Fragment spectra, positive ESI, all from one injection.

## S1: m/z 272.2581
254.248, 1.00 = C16H32NO+
224.237, 0.16 = C15H30N+
237.189, 0.13
272.256, 0.13 = precursor
255.250, 0.11
256.258, 0.09
228.097, 0.08
97.099, 0.08
240.102, 0.08
184.177, 0.08
195.138, 0.08
109.031, 0.07
250.139, 0.07
139.071, 0.07
162.140, 0.07
209.117, 0.07
110.105, 0.07
190.061, 0.07
163.109, 0.06
255.299, 0.06
236.236, 0.06 = C16H30N+
254.995, 0.06
227.171, 0.06
123.080, 0.06 = C8H11O+
110.071, 0.06
119.086, 0.06 = C9H11+
170.186, 0.06
219.213, 0.06
121.101, 0.05 = C9H13+
191.175, 0.05
254.960, 0.05
95.085, 0.05 = C7H11+
181.124, 0.05
183.180, 0.05
213.141, 0.05
222.752, 0.05
-> The ion is C16H34NO2+. Estimated probability 1.00. Observed at 5.1 min.

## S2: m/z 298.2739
280.264, 1.00 = C18H34NO+
281.267, 0.37
298.274, 0.19 = precursor
250.253, 0.14 = C17H32N+
123.116, 0.09 = C9H15+
245.190, 0.09
133.105, 0.09
114.055, 0.09 = C5H8NO2+
247.089, 0.09
262.258, 0.09
167.106, 0.09
136.081, 0.09
212.106, 0.09
91.054, 0.08 = C7H7+
181.132, 0.08
131.102, 0.08
279.229, 0.08
85.024, 0.08
107.084, 0.08 = C8H11+
111.048, 0.08
119.099, 0.07
100.075, 0.07 = C5H10NO+
127.073, 0.07
95.086, 0.07 = C7H11+
262.155, 0.07
96.088, 0.07
277.124, 0.07
220.175, 0.07
210.194, 0.07
109.102, 0.06 = C8H13+
280.210, 0.06
161.124, 0.06
191.181, 0.06
151.108, 0.06
181.082, 0.06
209.195, 0.06
-> The ion is C18H36NO2+. Estimated probability 0.99. Observed at 5.3 min.

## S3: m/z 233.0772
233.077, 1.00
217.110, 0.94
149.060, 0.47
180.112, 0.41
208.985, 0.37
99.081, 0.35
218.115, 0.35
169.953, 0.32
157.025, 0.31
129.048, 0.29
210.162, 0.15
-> Not annotated. Observed at 5.5 min.

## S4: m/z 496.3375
496.341, 1.00 = precursor
184.073, 0.51 = C5H15NO4P+
104.106, 0.19 = C5H14NO+
478.326, 0.08 = C24H49NO6P+
313.280, 0.07
475.178, 0.05
181.125, 0.04
229.084, 0.04 = C7H18O6P+
313.320, 0.04
139.111, 0.04 = C9H15O+
235.208, 0.04
481.281, 0.04
147.163, 0.04
100.886, 0.04
258.151, 0.04 = C16H20NO2+
293.206, 0.04
494.318, 0.04
109.062, 0.04
222.118, 0.04
385.228, 0.04
475.290, 0.04
258.111, 0.04
287.273, 0.04 = C21H35+
415.241, 0.04
453.181, 0.04
470.267, 0.04
95.089, 0.04
166.080, 0.04
185.077, 0.04
314.286, 0.04 = C22H36N+
123.117, 0.04 = C9H15+
257.187, 0.04
271.203, 0.04
325.123, 0.04
339.960, 0.04
479.329, 0.04
-> Level 3: LPC 16:0 | C24H50NO7P | [M+H]+. Observed at 6.0 min.

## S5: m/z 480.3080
308.294, 1.00 = C20H38NO+
339.292, 0.34
309.295, 0.17
323.298, 0.09
145.104, 0.07
310.295, 0.07
297.131, 0.07
341.296, 0.07
477.284, 0.06
216.109, 0.06
115.074, 0.06 = C6H11O2+
213.748, 0.06
340.292, 0.06
389.085, 0.06
327.192, 0.06 = C14H32O6P+
393.181, 0.06
175.073, 0.06
160.102, 0.05
248.159, 0.05
314.216, 0.05
140.142, 0.05 = C9H18N+
181.087, 0.05
282.275, 0.05
135.116, 0.05 = C10H15+
151.113, 0.05
326.313, 0.05
149.055, 0.05
327.224, 0.05
351.996, 0.05
269.190, 0.04
427.319, 0.04
220.113, 0.04 = C16H14N+
229.057, 0.04
443.266, 0.04
179.148, 0.04
295.232, 0.04
-> [M+H]+ of LPE 18:1, C23H46NO7P (rule-based lipid annotation). Observed at 6.1 min.

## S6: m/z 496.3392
496.338, 1.00 = precursor
184.073, 0.47 = C5H15NO4P+
104.107, 0.24 = C5H14NO+
163.109, 0.17
241.154, 0.13 = C10H26O4P+
467.306, 0.13
364.275, 0.13
479.323, 0.13
138.132, 0.12
282.909, 0.12
251.150, 0.12
294.181, 0.12 = C13H29NO4P+
433.273, 0.12 = C22H42O6P+
478.416, 0.12
479.390, 0.12
169.052, 0.12
443.278, 0.12
255.980, 0.11
258.125, 0.11 = C12H21NO3P+
279.193, 0.11
303.255, 0.11 = C17H35O4+
480.253, 0.11
325.249, 0.11 = C16H38O4P+
494.268, 0.11
313.275, 0.11 = C19H37O3+
317.197, 0.11
360.181, 0.11
395.269, 0.11 = C23H40O3P+
185.111, 0.10
224.173, 0.10
313.307, 0.10
393.299, 0.10 = C24H41O4+
399.192, 0.10
464.247, 0.10
482.237, 0.10
494.310, 0.10
-> LPC 16:0, C24H50NO7P, [M+H]+; lysophosphatidylcholine by its class-specific fragments. Branching and the place of the chain on the backbone are not determined. Observed at 6.1 min.

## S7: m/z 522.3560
184.074, 1.00 = C5H15NO4P+
522.356, 0.36 = precursor
185.075, 0.19
104.108, 0.17 = C5H14NO+
137.134, 0.10
149.135, 0.10
337.199, 0.10
319.227, 0.09
339.287, 0.09 = C21H39O3+
500.488, 0.09
507.477, 0.09
196.144, 0.09
379.219, 0.08
328.235, 0.08
468.304, 0.08
191.110, 0.08
187.135, 0.08
225.102, 0.08
248.999, 0.08
152.158, 0.08
228.110, 0.07
249.140, 0.07
241.117, 0.07
439.253, 0.07
195.110, 0.07
293.206, 0.07
487.344, 0.07
498.507, 0.07
186.081, 0.07
209.146, 0.07
309.217, 0.07 = C15H34O4P+
335.154, 0.07
187.080, 0.06
265.251, 0.06 = C18H33O+
224.134, 0.06
279.240, 0.06
-> Lipid: LPC 18:1 (C26H52NO7P, [M+H]+). Observed at 6.1 min.

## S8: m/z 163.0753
105.034, 1.00 = C7H5O+
163.075, 0.83 = precursor
106.040, 0.13
103.936, 0.08
117.071, 0.08 = C9H9+
143.999, 0.08
140.057, 0.06
107.050, 0.06 = C7H7O+
145.986, 0.06
123.120, 0.04
137.992, 0.04
147.992, 0.03
-> Ion C10H11O2+, likely [M+H]+ of C10H10O2; structure open. Estimated probability 0.97. Observed at 6.3 min.
Structure candidates for C10H10O2 [M+H]+, most likely first: Benzoylacetone, CC(=O)CC(=O)c1ccccc1 0.41; 1-(7-methoxycyclohepta-1,3,4,6-tetraen-1-yl)ethanone, COC1=CC=C=CC=C1C(C)=O 0.14; 1-hexa-1,3,5-triynoxybutan-2-ol, C#CC#CC#COCC(O)CC 0.08; Allyl benzoate, C=CCOC(=O)c1ccccc1 0.07; other 0.30

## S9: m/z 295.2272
277.217, 1.00 = C18H29O2+
179.141, 0.49
295.227, 0.36 = precursor
99.081, 0.33 = C6H11O+
278.221, 0.28
161.133, 0.22 = C12H17+
259.201, 0.22
151.112, 0.22 = C10H15O+
105.071, 0.20 = C8H9+
95.085, 0.19 = C7H11+
147.116, 0.19 = C11H15+
187.143, 0.18
121.102, 0.17 = C9H13+
91.052, 0.17
131.086, 0.16 = C10H11+
135.119, 0.15
191.839, 0.15
241.192, 0.14
279.243, 0.11
180.143, 0.11
153.131, 0.11
123.086, 0.11
95.050, 0.10
109.102, 0.10 = C8H13+
107.052, 0.10
163.113, 0.10 = C11H15O+
93.074, 0.10
278.263, 0.10
97.101, 0.09 = C7H13+
125.095, 0.09 = C8H13O+
136.116, 0.09
100.085, 0.09
157.100, 0.09 = C12H13+
175.152, 0.09
274.105, 0.09
127.120, 0.09
-> The ion is C18H31O3+. Estimated probability 1.00. Observed at 6.3 min.

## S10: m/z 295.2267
277.216, 1.00 = C18H29O2+
278.222, 0.28
161.132, 0.25 = C12H17+
179.145, 0.20
295.222, 0.19
99.080, 0.16 = C6H11O+
259.204, 0.15 = C18H27O+
153.133, 0.12
151.112, 0.10 = C10H15O+
143.090, 0.10
149.134, 0.09
93.069, 0.09 = C7H9+
231.205, 0.09
221.155, 0.09 = C14H21O2+
165.132, 0.07
119.087, 0.07
137.097, 0.07
121.101, 0.07 = C9H13+
162.842, 0.07
175.116, 0.07
205.209, 0.07
107.097, 0.07
127.111, 0.07 = C8H15O+
133.105, 0.07
163.146, 0.07
117.092, 0.07 = C6H13O2+
277.279, 0.07
241.194, 0.06 = C18H25+
107.082, 0.06
200.855, 0.06
83.086, 0.06 = C6H11+
134.106, 0.06
135.079, 0.06 = C9H11O+
135.116, 0.06 = C10H15+
147.120, 0.06
199.145, 0.06
-> The ion is C18H31O3+. Estimated probability 1.00. Observed at 6.3 min.

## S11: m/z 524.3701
524.369, 1.00 = precursor
184.074, 0.73 = C5H15NO4P+
191.110, 0.44
104.106, 0.38 = C5H14NO+
147.100, 0.26 = C7H15O3+
204.108, 0.25
193.088, 0.24
509.407, 0.24
144.069, 0.24
206.084, 0.23
481.331, 0.23 = C24H50O7P+
381.320, 0.22
149.123, 0.21
205.129, 0.21
175.147, 0.21 = C13H19+
472.728, 0.21
151.111, 0.20 = C10H15O+
407.287, 0.20
506.774, 0.20
339.286, 0.20
465.147, 0.20
133.081, 0.20
195.132, 0.19
263.199, 0.19 = C17H27O2+
484.177, 0.19
522.349, 0.19
177.155, 0.19
171.124, 0.18
353.205, 0.18
463.322, 0.18
139.024, 0.18
173.119, 0.18 = C12H15N+•
235.028, 0.18
99.113, 0.18
95.083, 0.17
154.050, 0.17 = C7H8NO3+
-> lysophosphatidylcholine; LPC 18:0; C26H54NO7P; [M+H]+. Observed at 6.7 min.

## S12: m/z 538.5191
264.269, 1.00 = C18H34N+
520.507, 0.61 = C34H66NO2+
521.513, 0.22
265.273, 0.19
266.247, 0.13 = C17H32NO+
314.271, 0.11
502.503, 0.11
252.270, 0.11 = C17H34N+
283.289, 0.08
282.280, 0.07 = C18H36NO+
236.237, 0.06 = C16H30N+
284.269, 0.06
262.254, 0.05 = C18H32N+
123.083, 0.05
300.254, 0.05 = C17H34NO3+
280.265, 0.04 = C18H34NO+
285.258, 0.04 = C21H33+
221.194, 0.04
522.513, 0.04
461.318, 0.04
520.612, 0.04
99.079, 0.04
149.077, 0.04
121.103, 0.04
536.355, 0.04
409.087, 0.04
520.671, 0.04
243.208, 0.04
250.259, 0.03
256.260, 0.03
298.301, 0.03
523.459, 0.03
126.138, 0.03
249.219, 0.03
264.165, 0.03
105.009, 0.03
-> [M+H]+ of Cer 18:1;O2/16:0, C34H67NO3 (rule-based lipid annotation). Observed at 8.7 min.

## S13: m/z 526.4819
264.269, 1.00 = C18H34N+
508.472, 0.93 = C32H62NO3+
509.472, 0.64
252.269, 0.33 = C17H34N+
490.462, 0.31 = C32H60NO2+
478.463, 0.21 = C31H60NO2+
250.253, 0.19 = C17H32N+
265.275, 0.19
224.240, 0.19
236.240, 0.19
282.283, 0.18
382.342, 0.15
190.899, 0.13
491.470, 0.12
510.472, 0.11
237.219, 0.10
237.239, 0.09
211.130, 0.09
283.273, 0.09
107.084, 0.09
131.073, 0.08
160.953, 0.08
195.127, 0.08
238.254, 0.08 = C16H32N+
194.197, 0.08
236.063, 0.08
139.109, 0.08
389.881, 0.07
226.213, 0.07
508.537, 0.07
111.119, 0.07
460.456, 0.07
400.345, 0.07 = C23H46NO4+
492.476, 0.07
239.262, 0.07
251.250, 0.07
-> The ion is C32H64NO4+. Class: Sphingolipids. Estimated probability 0.95. Observed at 9.4 min.

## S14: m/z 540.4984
522.489, 1.00 = C33H64NO3+
250.253, 0.55 = C17H32N+
523.493, 0.42
264.270, 0.26 = C18H34N+
504.477, 0.24 = C33H62NO2+
268.266, 0.22
505.478, 0.17
252.268, 0.14 = C17H34N+
493.479, 0.12
524.497, 0.10
492.477, 0.10 = C32H62NO2+
238.252, 0.08 = C16H32N+
251.255, 0.07
538.447, 0.07
278.283, 0.07 = C19H36N+
506.486, 0.06
264.307, 0.06
252.300, 0.06
272.269, 0.06
195.131, 0.05
226.959, 0.05
538.374, 0.05
292.295, 0.05
327.124, 0.05
265.909, 0.05
538.577, 0.05
107.085, 0.05 = C8H11+
121.099, 0.05
219.816, 0.05
213.170, 0.05
193.132, 0.04
236.139, 0.04
90.975, 0.04
239.248, 0.04
483.238, 0.04
522.673, 0.04
-> The ion is C33H66NO4+. Estimated probability 1.00. Observed at 9.7 min.

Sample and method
Species named by the depositors: Homo sapiens
Acquired on: maXis
Study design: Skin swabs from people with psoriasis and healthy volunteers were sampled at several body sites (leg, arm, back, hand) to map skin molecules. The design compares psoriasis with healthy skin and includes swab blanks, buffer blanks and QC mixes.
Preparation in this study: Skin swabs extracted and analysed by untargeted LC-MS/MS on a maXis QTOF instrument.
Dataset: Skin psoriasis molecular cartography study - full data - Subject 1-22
